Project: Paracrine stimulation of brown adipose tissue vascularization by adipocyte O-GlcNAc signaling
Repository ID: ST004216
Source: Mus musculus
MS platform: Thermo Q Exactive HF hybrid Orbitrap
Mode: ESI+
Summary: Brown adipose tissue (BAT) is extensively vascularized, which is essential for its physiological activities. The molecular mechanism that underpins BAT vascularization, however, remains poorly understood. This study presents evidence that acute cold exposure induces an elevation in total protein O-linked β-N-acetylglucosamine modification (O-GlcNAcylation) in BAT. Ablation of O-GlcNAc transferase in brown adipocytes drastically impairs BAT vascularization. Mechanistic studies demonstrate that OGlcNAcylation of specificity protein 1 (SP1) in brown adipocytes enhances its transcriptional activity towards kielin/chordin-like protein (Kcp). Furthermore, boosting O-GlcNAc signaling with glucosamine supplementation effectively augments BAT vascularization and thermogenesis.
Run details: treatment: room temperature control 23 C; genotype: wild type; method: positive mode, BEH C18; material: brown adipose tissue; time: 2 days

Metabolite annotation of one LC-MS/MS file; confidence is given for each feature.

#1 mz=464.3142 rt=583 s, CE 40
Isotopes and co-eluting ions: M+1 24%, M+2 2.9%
55.055 12 C4H7+
56.050 8 C3H6N+
57.070 3
58.065 4 C3H8N+
67.054 12 C5H7+
69.070 12 C5H9+
70.065 6 C4H8N+
79.054 3
81.070 15 C6H9+
82.065 4 C5H8N+
83.086 5 C6H11+
84.081 20 C5H10N+
93.070 4
95.086 15 C7H11+
97.101 4
98.984 15 H4O4P+
109.101 5 C8H13+
155.011 10 C3H8O5P+
173.022 5 C3H10O6P+
292.300 95 C20H38N+ loss of C3H9O6P
310.311 69 C20H40NO+ loss of C3H7O5P
390.277 8 C20H41NO4P+ loss of C3H6O2
446.304 47 C23H45NO5P+ loss of H2O
464.314 100 C23H47NO6P+ (precursor)
Assignment: Ion C23H47NO6P+, likely [M+H]+ of C23H46NO6P; structure open. (p = 0.96).
Ranked candidates for C23H46NO6P [M+H]+: 13% CCCCCC=CCC=CCCCCCCCCNCCOP(=O)(O)OCC(O)CO (in silico) | 87% none of these

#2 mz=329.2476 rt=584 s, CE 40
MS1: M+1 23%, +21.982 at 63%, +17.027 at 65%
67.054 13 C5H7+
79.054 12 C6H7+
81.070 15 C6H9+
91.054 18 C7H7+
93.070 20 C7H9+
95.086 12 C7H11+
105.070 15 C8H9+
107.086 12 C8H11+
109.102 6 C8H13+
117.070 11 C9H9+
119.086 15 C9H11+
121.101 11 C9H13+
131.086 18 C10H11+ loss of C12H22O2
133.101 12 C10H13+ loss of C12H20O2
135.117 6 C10H15+ loss of C12H18O2
145.102 13 C11H13+ loss of C11H20O2
147.117 9 C11H15+ loss of C11H18O2
159.117 9 C12H15+ loss of C10H18O2
161.133 10 C12H17+ loss of C10H16O2
163.149 6 C12H19+ loss of C10H14O2
171.117 5 C13H15+ loss of C9H18O2
173.133 8 C13H17+ loss of C9H16O2
175.149 7 C13H19+ loss of C9H14O2
187.149 7 C14H19+ loss of C8H14O2
215.180 6 C16H23+ loss of C6H10O2
293.227 5 C22H29+ loss of 2 H2O
311.237 10 C22H31O+ loss of H2O
329.248 100 C22H33O2+ (precursor)
Assignment: Composition C22H33O2+; not identified further. (p = 1.00)

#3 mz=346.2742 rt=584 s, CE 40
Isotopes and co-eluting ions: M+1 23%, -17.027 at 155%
67.054 33 C5H7+
79.054 59 C6H7+
81.070 61 C6H9+
91.054 58 C7H7+
93.070 87 C7H9+
105.070 100 C8H9+
105.964 33
119.086 42 C9H11+
119.971 39
131.086 44 C10H11+
133.867 39
137.986 34
150.024 34
159.118 51 C12H15+ loss of C10H21NO2
160.812 33
207.261 36
279.282 39
296.033 31
302.948 34
306.215 31
309.721 32
329.053 35
Assignment: Composition C22H36NO2+; not identified further. (p = 0.97)

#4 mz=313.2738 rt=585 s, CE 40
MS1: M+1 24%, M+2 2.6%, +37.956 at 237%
55.055 3 C4H7+
57.034 9 C3H5O+
57.070 24 C4H9+
67.054 5 C5H7+
69.070 5 C5H9+
71.086 20 C5H11+
81.070 9 C6H9+
83.086 6 C6H11+
85.101 11 C6H13+
89.060 2
95.086 12 C7H11+
97.101 3 C7H13+
103.076 1 C5H11O2+
109.101 6 C8H13+
111.117 1
123.117 3 C9H15+ loss of C10H22O3
137.133 1 C10H17+ loss of C9H20O3
239.237 4 C16H31O+ loss of C3H6O2
257.248 5 C16H33O2+ loss of C3H4O
302.942 1
313.274 100 C19H37O3+ (precursor)
Assignment: Composition C19H37O3+; not identified further. Class: Glycerolipids. (p = 1.00)

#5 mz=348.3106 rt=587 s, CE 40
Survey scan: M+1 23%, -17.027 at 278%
50.994 3
55.055 5
57.070 32
67.055 8
69.070 9
71.086 28 C5H11+
75.044 3 C3H7O2+
75.968 4
81.070 13 C6H9+
83.086 14 C6H11+
85.101 16 C6H13+
95.086 26 C7H11+
97.101 6 C7H13+
109.101 15 C8H13+
123.117 9 C9H15+
128.085 3
137.133 4 C10H17+
173.983 3
239.237 46 C16H31O+ loss of C3H11NO3
253.725 3
257.247 5 C16H33O2+ loss of C3H9NO2
286.159 13
302.947 4
313.274 100 C19H37O3+ loss of H2O + NH3
316.206 10
331.286 6 C19H39O4+ loss of NH3
Assignment: Tentative: MG 16:0 (C19H38O4, [M+NH4]+). The spectrum gives chain length, not branching or attachment site. Belongs to monoacylglycerol.

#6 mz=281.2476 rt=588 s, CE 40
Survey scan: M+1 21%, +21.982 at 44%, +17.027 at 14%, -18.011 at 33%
55.055 52 C4H7+
57.070 27 C4H9+
67.054 44 C5H7+
69.070 100 C5H9+
79.054 20 C6H7+
81.070 77 C6H9+
83.086 83 C6H11+ loss of C12H22O2
91.054 22 C7H7+ loss of C11H26O2
93.070 36 C7H9+ loss of C11H24O2
95.086 76 C7H11+ loss of C11H22O2
97.101 76 C7H13+ loss of C11H20O2
105.070 24 C8H9+ loss of C10H24O2
107.086 27 C8H11+ loss of C10H22O2
109.101 47 C8H13+ loss of C10H20O2
111.117 41 C8H15+ loss of C10H18O2
119.086 34 C9H11+ loss of C9H22O2
121.101 27 C9H13+ loss of C9H20O2
123.117 21 C9H15+ loss of C9H18O2
133.101 36 C10H13+ loss of C8H20O2
135.117 21 C10H15+ loss of C8H18O2
147.117 30 C11H15+ loss of C7H18O2
149.133 22 C11H17+ loss of C7H16O2
161.133 26
175.148 24
179.143 19 C12H19O+ loss of C6H14O
189.164 17
245.227 95 C18H29+ loss of 2 H2O
263.237 79 C18H31O+ loss of H2O
Assignment: Composition C18H33O2+; not identified further. Class: Fatty Acyls. (p = 1.00)

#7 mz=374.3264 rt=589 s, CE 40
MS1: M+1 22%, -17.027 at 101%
55.055 16
57.070 10
67.054 26
69.070 35
71.086 7 C5H11+
79.054 9 C6H7+
81.070 35 C6H9+
83.086 30 C6H11+
93.070 15 C7H9+
95.086 38 C7H11+
97.101 19 C7H13+
107.086 13 C8H11+
109.101 24 C8H13+
111.081 6 C7H11O+
111.117 12 C8H15+
121.101 34 C9H13+
123.117 6 C9H15+
135.117 33 C10H15+
149.133 16 C11H17+
151.148 9 C11H19+
163.148 9 C12H19+
165.164 7 C12H21+
247.242 50 C18H31+ loss of C3H13NO4
265.253 100 C18H33O+ loss of C3H11NO3
283.263 12
302.944 7
339.289 81 C21H39O3+ loss of H2O + NH3
357.300 7
Assignment: C21H40O4, [M+NH4]+: MG 18:1 or an isomer (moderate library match). Class: monoacylglycerol.

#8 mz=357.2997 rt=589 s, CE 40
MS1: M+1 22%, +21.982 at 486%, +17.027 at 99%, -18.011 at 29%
55.055 27 C4H7+
57.070 17 C4H9+
67.054 42 C5H7+
69.070 60 C5H9+
71.086 13 C5H11+
79.054 28 C6H7+
81.070 56 C6H9+
83.086 42 C6H11+
85.101 11 C6H13+
93.070 36 C7H9+
95.086 60 C7H11+
97.065 16 C6H9O+
97.101 32 C7H13+
107.086 30 C8H11+
109.101 35 C8H13+
111.081 11 C7H11O+
111.117 12 C8H15+
121.101 65 C9H13+
123.117 15 C9H15+
135.117 54 C10H15+
149.133 26 C11H17+
151.148 9 C11H19+
163.148 11 C12H19+ loss of C9H22O4
165.164 9 C12H21+ loss of C9H20O4
177.164 8 C13H21+ loss of C8H20O4
247.242 83 C18H31+ loss of C3H10O4
265.253 100 C18H33O+ loss of C3H8O3
339.289 80 C21H39O3+ loss of H2O
Assignment: [M+H]+ of MG 18:1, C21H40O4; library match, given at the level the spectrum supports. (monoacylglycerol)

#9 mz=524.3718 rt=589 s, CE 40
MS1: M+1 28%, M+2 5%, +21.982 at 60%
60.081 11 C3H10N+
71.073 4
86.097 40 C5H12N+
98.984 3
104.107 83 C5H14NO+
125.000 25 C2H6O4P+
184.074 100 C5H15NO4P+
506.361 9 C26H53NO6P+ loss of H2O
524.372 45 C26H55NO7P+ (precursor)
Assignment: [M+H]+ of LPC 18:0, C26H54NO7P (rule-based lipid annotation).

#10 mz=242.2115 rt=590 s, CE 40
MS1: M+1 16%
55.055 8 C4H7+ loss of C10H21NO2
57.070 2 C4H9+ loss of C10H19NO2
67.054 10 C5H7+ loss of C9H21NO2
69.070 9 C5H9+ loss of C9H19NO2
71.049 11 C4H7O+ loss of C10H21NO
79.054 4 C6H7+ loss of C8H21NO2
81.070 13 C6H9+ loss of C8H19NO2
83.086 8 C6H11+ loss of C8H17NO2
91.054 2 C7H7+ loss of C7H21NO2
93.070 6 C7H9+ loss of C7H19NO2
95.086 18 C7H11+ loss of C7H17NO2
97.065 2 C6H9O+ loss of C8H19NO
97.101 2 C7H13+ loss of C7H15NO2
100.076 2 C5H10NO+ loss of C9H18O
105.070 3 C8H9+ loss of C6H19NO2
107.086 3 C8H11+ loss of C6H17NO2
109.101 9 C8H13+ loss of C6H15NO2
119.086 4 C9H11+ loss of C5H17NO2
121.101 2 C9H13+ loss of C5H15NO2
123.117 2 C9H15+ loss of C5H13NO2
133.101 6 C10H13+ loss of C4H15NO2
142.159 2 C9H20N+ loss of C5H8O2
147.117 3 C11H15+ loss of C3H13NO2
175.148 9 C13H19+ loss of CH9NO2
193.159 3 C13H21O+ loss of CH7NO
210.186 15 C13H24NO+ loss of CH4O
225.185 8 C14H25O2+ loss of NH3
242.212 100 C14H28NO2+ (precursor)
Assignment: Composition C14H28NO2+; not identified further. (p = 1.00)

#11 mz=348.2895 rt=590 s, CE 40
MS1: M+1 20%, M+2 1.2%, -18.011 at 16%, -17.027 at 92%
55.943 49
81.070 100 C6H9+
95.086 62 C7H11+
105.070 75 C8H9+
119.085 73 C9H11+
121.101 64 C9H13+
201.888 57
276.156 50
313.275 73
Assignment: Composition C22H38NO2+; not identified further. (p = 0.94)

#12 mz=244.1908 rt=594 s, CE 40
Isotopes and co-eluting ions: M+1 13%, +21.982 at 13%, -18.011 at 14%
55.055 47 C4H7+ loss of C9H19NO3
57.070 10 C4H9+ loss of C9H17NO3
67.054 12 C5H7+ loss of C8H19NO3
69.070 47 C5H9+ loss of C8H17NO3
71.086 8 C5H11+ loss of C8H15NO3
79.054 9 C6H7+ loss of C7H19NO3
81.070 49 C6H9+ loss of C7H17NO3
83.086 72 C6H11+ loss of C7H15NO3
85.065 5 C5H9O+ loss of C8H17NO2
93.070 16 C7H9+ loss of C6H17NO3
95.086 31 C7H11+ loss of C6H15NO3
97.065 11 C6H9O+ loss of C7H17NO2
97.101 59 C7H13+ loss of C6H13NO3
107.086 23 C8H11+ loss of C5H15NO3
109.101 7 C8H13+ loss of C5H13NO3
111.081 11 C7H11O+ loss of C6H15NO2
111.117 7 C8H15+ loss of C5H11NO3
121.101 29 C9H13+ loss of C4H13NO3
125.096 6 C8H13O+ loss of C5H13NO2
135.117 5 C10H15+ loss of C3H11NO3
139.112 5 C9H15O+ loss of C4H11NO2
163.148 92 C12H19+ loss of CH7NO3
170.191 5 C11H24N+ loss of C2H2O3
180.175 4 C12H22N+ loss of CH2O2 + H2O
181.159 100 C12H21O+ loss of CH5NO2
198.186 15 C12H24NO+ loss of CH2O2
226.180 20 C13H24NO2+ loss of H2O
244.191 21 C13H26NO3+ (precursor)
Assignment: Ion C13H26NO3+, likely [M+H]+ of C13H25NO3; structure open. Class: Fatty Acyls. (p = 0.91).
Ranked candidates for C13H25NO3 [M+H]+: 13% 13-amino-13-oxotridecanoic acid, NC(=O)CCCCCCCCCCCC(=O)O (in silico) | 87% none of these

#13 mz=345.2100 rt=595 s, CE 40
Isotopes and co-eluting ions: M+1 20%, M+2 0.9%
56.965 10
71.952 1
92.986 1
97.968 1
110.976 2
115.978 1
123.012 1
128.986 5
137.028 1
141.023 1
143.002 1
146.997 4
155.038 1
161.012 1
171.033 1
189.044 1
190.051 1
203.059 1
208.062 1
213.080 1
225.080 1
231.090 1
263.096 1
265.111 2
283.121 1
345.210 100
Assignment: Unknown.

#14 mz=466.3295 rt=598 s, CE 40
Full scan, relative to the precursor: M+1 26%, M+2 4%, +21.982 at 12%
55.055 4 C4H7+
69.070 5 C5H9+
84.081 13 C5H10N+
98.984 4
155.010 9 C3H8O5P+
294.315 100 C20H40N+ loss of C3H9O6P
312.326 51 C20H42NO+ loss of C3H7O5P
392.291 7 C20H43NO4P+ loss of C3H6O2
448.319 38 C23H47NO5P+ loss of H2O
466.330 78 C23H49NO6P+ (precursor)
Assignment: Ion C23H49NO6P+, likely [M+H]+ of C23H48NO6P; structure open. (p = 0.97)

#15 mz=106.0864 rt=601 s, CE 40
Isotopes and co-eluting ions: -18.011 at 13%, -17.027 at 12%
70.065 90 C4H8N+ loss of 2 H2O
88.076 100 C4H10NO+ loss of H2O
106.086 71 C4H12NO2+ (precursor)
Assignment: Best structure, with high confidence: Diethanolamine, OCCNCCO (C4H11NO2, [M+H]+). Class: Organonitrogen compounds. (p = 0.92).
Ranked candidates for C4H11NO2 [M+H]+: 92% Diethanolamine, OCCNCCO | 8% none of these

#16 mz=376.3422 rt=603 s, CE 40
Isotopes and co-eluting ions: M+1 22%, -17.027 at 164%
55.055 4
57.070 31
67.055 9
69.070 6
71.086 25 C5H11+
75.044 3 C3H7O2+
81.070 14 C6H9+
83.086 10 C6H11+
85.101 13 C6H13+
95.086 26 C7H11+
97.101 16 C7H13+
109.102 14 C8H13+
111.117 5 C8H15+
123.117 8 C9H15+
137.133 3 C10H17+
249.258 4 C18H33+ loss of C3H13NO4
267.269 36 C18H35O+ loss of C3H11NO3
285.280 7 C18H37O2+ loss of C3H9NO2
302.941 4
341.305 100 C21H41O3+ loss of H2O + NH3
Assignment: C21H42O4, [M+NH4]+: MG 18:0 or an isomer (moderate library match).

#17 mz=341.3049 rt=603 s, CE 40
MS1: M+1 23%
55.055 2 C4H7+
57.034 4 C3H5O+
57.070 13 C4H9+
67.054 3 C5H7+
69.070 3 C5H9+
71.086 12 C5H11+
81.070 5 C6H9+
83.086 3 C6H11+
85.101 7 C6H13+
89.060 1
95.086 7 C7H11+
97.101 3 C7H13+
99.117 1 C7H15+
103.076 1 C5H11O2+
109.101 4 C8H13+
111.117 2 C8H15+
123.117 2 C9H15+
132.996 1
137.133 1 C10H17+
144.996 1
176.986 1
191.001 1
249.258 1 C18H33+ loss of C3H8O3
267.269 2 C18H35O+ loss of C3H6O2
285.279 4 C18H37O2+ loss of C3H4O
302.938 1
341.305 100 C21H41O3+ (precursor)
Assignment: Composition C21H41O3+; not identified further. Class: Glycerolipids. (p = 1.00)

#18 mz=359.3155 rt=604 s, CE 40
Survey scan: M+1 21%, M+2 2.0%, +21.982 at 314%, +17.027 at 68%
55.055 5 C4H7+
57.070 43 C4H9+
67.054 14 C5H7+
69.070 10 C5H9+
71.086 42 C5H11+
75.044 3 C3H7O2+
81.070 26 C6H9+
83.086 18 C6H11+
85.101 28 C6H13+
95.086 39 C7H11+
97.101 18 C7H13+
109.101 20 C8H13+
111.117 11 C8H15+
123.117 11 C9H15+
137.133 7 C10H17+
267.268 23 C18H35O+ loss of C3H8O3
285.279 9 C18H37O2+ loss of C3H6O2
341.305 100 C21H41O3+ loss of H2O
Assignment: [M+H]+ of MG 18:0, C21H42O4; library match, given at the level the spectrum supports. Belongs to monoacylglycerol.

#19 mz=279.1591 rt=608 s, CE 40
57.070 6 C4H9+
105.034 4 C7H5O+ loss of C9H18O3
121.029 3
149.024 100 C8H5O3+ loss of C8H18O
152.062 7
165.070 7 C13H9+ loss of C3H14O4
166.078 3
167.086 55 C13H11+ loss of C3H12O4
177.070 14 C14H9+ loss of C2H14O4
178.078 17 C14H10+•
179.086 10 C14H11+ loss of C2H12O4
194.073 5
195.081 38 C14H11O+ loss of C2H12O3
205.065 6
205.076 5
219.057 7
223.076 55
233.060 12
251.070 50
Assignment: Composition C16H23O4+; not identified further. Class: Benzene and substituted derivatives. (p = 0.99).
Ranked candidates for C16H22O4 [M+H]+: 28% Dibutyl phthalate, CCCCOC(=O)c1ccccc1C(=O)OCCCC | 10% Diisobutyl phthalate, CC(C)COC(=O)c1ccccc1C(=O)OCC(C)C | 6% 2-Methyl butyl propyl phthalate, CCCOC(=O)c1ccccc1C(=O)OCC(C)CC | 4% Octyl hydrogen phthalate, CCCCCCCCOC(=O)c1ccccc1C(=O)O | 52% none of these

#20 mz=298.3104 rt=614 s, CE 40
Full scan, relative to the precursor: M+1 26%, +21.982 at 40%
55.055 1 C4H7+
57.070 11 C4H9+
69.070 1 C5H9+
71.086 7 C5H11+
81.070 1 C6H9+
83.086 1 C6H11+
85.101 4 C6H13+
87.044 1
95.086 1 C7H11+
97.101 1 C7H13+
298.310 100 C19H40NO+ (precursor)
Assignment: Composition C19H40NO+; not identified further. (p = 1.00)
